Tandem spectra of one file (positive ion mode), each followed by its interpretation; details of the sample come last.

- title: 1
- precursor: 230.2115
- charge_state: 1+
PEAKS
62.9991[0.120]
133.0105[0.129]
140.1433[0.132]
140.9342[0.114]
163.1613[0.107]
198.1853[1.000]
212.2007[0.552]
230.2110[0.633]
Ion C13H28NO2+, likely [M+H]+ of C13H27NO2; structure open. Confidence 0.88. RT = 22.2 min CE 21.
Annotated peaks: 140.1433 C9H18N+ (loss of C4H10O2); 198.1853 C12H24NO+ (loss of CH4O); 212.2007 C13H26NO+ (loss of H2O); 230.2110 precursor

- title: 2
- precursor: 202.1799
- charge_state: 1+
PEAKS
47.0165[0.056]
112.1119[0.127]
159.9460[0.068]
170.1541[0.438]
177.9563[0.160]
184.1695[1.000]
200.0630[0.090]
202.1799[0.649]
Ion C11H24NO2+, likely [M+H]+ of C11H23NO2; structure open. Confidence 0.96. RT = 22.2 min CE 21.
Chance of each structure for C11H23NO2 [M+H]+: 11-aminoundecanoicacid, NCCCCCCCCCCC(=O)O (0.11); something else (0.89)
Annotated peaks: 112.1119 C7H14N+ (loss of C4H10O2); 170.1541 C10H20NO+ (loss of CH4O); 184.1695 C11H22NO+ (loss of H2O); 202.1799 precursor

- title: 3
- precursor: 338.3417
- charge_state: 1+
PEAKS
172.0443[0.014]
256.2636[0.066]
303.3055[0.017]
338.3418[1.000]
The ion is C22H44NO+. Confidence 0.96. RT = 22.2 min CE 21.
Chance of each structure for C22H43NO [M+H]+: N-cyclohexylhexadecanamide, CCCCCCCCCCCCCCCC(=O)NC1CCCCC1 (0.14); something else (0.86)
Annotated peaks: 256.2636 C16H34NO+ (loss of C6H10); 303.3055 C22H39+ (loss of H2O + NH3); 338.3418 precursor

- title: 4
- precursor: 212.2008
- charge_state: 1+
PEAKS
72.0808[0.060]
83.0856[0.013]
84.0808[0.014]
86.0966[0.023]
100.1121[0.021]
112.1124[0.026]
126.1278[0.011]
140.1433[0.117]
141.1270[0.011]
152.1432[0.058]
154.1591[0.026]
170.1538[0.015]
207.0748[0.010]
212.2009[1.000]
The ion is C13H26NO+. Confidence 0.99. RT = 22.2 min CE 21.
Annotated peaks: 72.0808 C4H10N+; 83.0856 C6H11+; 84.0808 C5H10N+; 86.0966 C5H12N+; 100.1121 C6H14N+; 112.1124 C7H14N+; 126.1278 C8H16N+ (loss of C5H10O); 140.1433 C9H18N+ (loss of C4H8O); 141.1270 C9H17O+ (loss of C4H9N); 152.1432 C10H18N+ (loss of C3H8O); 154.1591 C10H20N+ (loss of C3H6O); 170.1538 C10H20NO+ (loss of C3H6); 212.2009 precursor

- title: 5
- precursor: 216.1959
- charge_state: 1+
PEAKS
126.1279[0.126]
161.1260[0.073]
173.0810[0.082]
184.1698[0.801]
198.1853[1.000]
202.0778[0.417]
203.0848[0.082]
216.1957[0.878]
The ion is C12H26NO2+. Confidence 0.98. RT = 22.3 min CE 21.
Annotated peaks: 126.1279 C8H16N+ (loss of C4H10O2); 184.1698 C11H22NO+ (loss of CH4O); 198.1853 C12H24NO+ (loss of H2O); 216.1957 precursor

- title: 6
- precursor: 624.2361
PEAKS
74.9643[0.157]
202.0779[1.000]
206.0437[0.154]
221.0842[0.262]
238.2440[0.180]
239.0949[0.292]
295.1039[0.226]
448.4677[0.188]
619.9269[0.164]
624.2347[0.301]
Not annotated. RT = 22.3 min CE 21.

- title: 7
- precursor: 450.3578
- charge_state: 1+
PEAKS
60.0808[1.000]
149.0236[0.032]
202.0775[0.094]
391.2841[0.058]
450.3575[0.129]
The ion is C27H48NO4+. Confidence 0.97. RT = 22.4 min CE 21.
Annotated peaks: 60.0808 C3H10N+; 391.2841 C24H39O4+ (loss of C3H9N); 450.3575 precursor

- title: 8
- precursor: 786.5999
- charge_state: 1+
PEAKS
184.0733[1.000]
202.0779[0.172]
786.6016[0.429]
PC 36:2, C44H84NO8P, [M+H]+; phosphatidylcholine by its class-specific fragments. Sum composition; the individual chains are not resolved. RT = 22.4 min CE 21.
Annotated peaks: 184.0733 C5H15NO4P+; 786.6016 precursor

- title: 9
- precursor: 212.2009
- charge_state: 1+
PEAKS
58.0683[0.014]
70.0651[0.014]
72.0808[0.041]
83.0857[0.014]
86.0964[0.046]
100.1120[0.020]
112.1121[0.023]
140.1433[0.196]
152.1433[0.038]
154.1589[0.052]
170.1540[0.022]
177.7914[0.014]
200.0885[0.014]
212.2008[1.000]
The ion is C13H26NO+. Confidence 0.99. RT = 22.4 min CE 21.
Annotated peaks: 70.0651 C4H8N+; 72.0808 C4H10N+; 83.0857 C6H11+; 86.0964 C5H12N+; 100.1120 C6H14N+; 112.1121 C7H14N+; 140.1433 C9H18N+ (loss of C4H8O); 152.1433 C10H18N+ (loss of C3H8O); 154.1589 C10H20N+ (loss of C3H6O); 170.1540 C10H20NO+ (loss of C3H6); 212.2008 precursor

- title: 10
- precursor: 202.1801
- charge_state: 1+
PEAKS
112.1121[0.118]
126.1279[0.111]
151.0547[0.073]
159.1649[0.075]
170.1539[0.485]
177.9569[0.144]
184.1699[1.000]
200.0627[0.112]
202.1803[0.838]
Ion C11H24NO2+, likely [M+H]+ of C11H23NO2; structure open. Confidence 0.96. RT = 22.4 min CE 21.
Chance of each structure for C11H23NO2 [M+H]+: 11-aminoundecanoicacid, NCCCCCCCCCCC(=O)O (0.11); something else (0.89)
Annotated peaks: 112.1121 C7H14N+ (loss of C4H10O2); 126.1279 C8H16N+ (loss of C3H8O2); 170.1539 C10H20NO+ (loss of CH4O); 184.1699 C11H22NO+ (loss of H2O); 202.1803 precursor

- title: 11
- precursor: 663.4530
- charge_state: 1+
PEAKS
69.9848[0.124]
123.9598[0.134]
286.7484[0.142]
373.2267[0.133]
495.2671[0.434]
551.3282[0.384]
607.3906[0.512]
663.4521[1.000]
[M+H]+ of C42H63O4P: Tris(2,4-di-tert-butylphenyl)phosphate, CC(C)(C)c1ccc(OP(=O)(Oc2ccc(C(C)(C)C)cc2C(C)(C)C)Oc2ccc(C(C)(C)C)cc2C(C)(C)C)c(C(C)(C)C)c1, or an isomer much like it. Confidence 0.90. RT = 22.4 min CE 21.
Chance of each structure for C42H63O4P [M+H]+: Tris(2,4-di-tert-butylphenyl)phosphate, CC(C)(C)c1ccc(OP(=O)(Oc2ccc(C(C)(C)C)cc2C(C)(C)C)Oc2ccc(C(C)(C)C)cc2C(C)(C)C)c(C(C)(C)C)c1 (0.45); something else (0.55)
Annotated peaks: 495.2671 C30H40O4P+; 551.3282 C34H48O4P+; 607.3906 C38H56O4P+ (loss of C4H8); 663.4521 precursor

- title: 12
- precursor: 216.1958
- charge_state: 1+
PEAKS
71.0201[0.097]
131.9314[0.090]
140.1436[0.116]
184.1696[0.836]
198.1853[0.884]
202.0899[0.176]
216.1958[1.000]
Ion C12H26NO2+, likely [M+H]+ of C12H25NO2; structure open. Confidence 0.88. RT = 22.5 min CE 21.
Annotated peaks: 140.1436 C9H18N+ (loss of C3H8O2); 184.1696 C11H22NO+ (loss of CH4O); 198.1853 C12H24NO+ (loss of H2O); 216.1958 precursor

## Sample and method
Sample origin: Homo sapiens; human cytomegalovirus
MS platform: Thermo Orbitrap Exploris 240
Study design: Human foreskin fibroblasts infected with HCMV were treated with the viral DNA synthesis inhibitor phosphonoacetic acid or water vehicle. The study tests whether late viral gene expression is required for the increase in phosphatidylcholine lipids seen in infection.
This injection: strain: primary human foreskin fibroblasts (HFF); time: 72 hours post infection; treatment: HCMV infection with phosphonoacetic acid; method: positive mode, reversed phase C18; dose: 100 ug/mL; material: cultured primary fibroblast cells
Study: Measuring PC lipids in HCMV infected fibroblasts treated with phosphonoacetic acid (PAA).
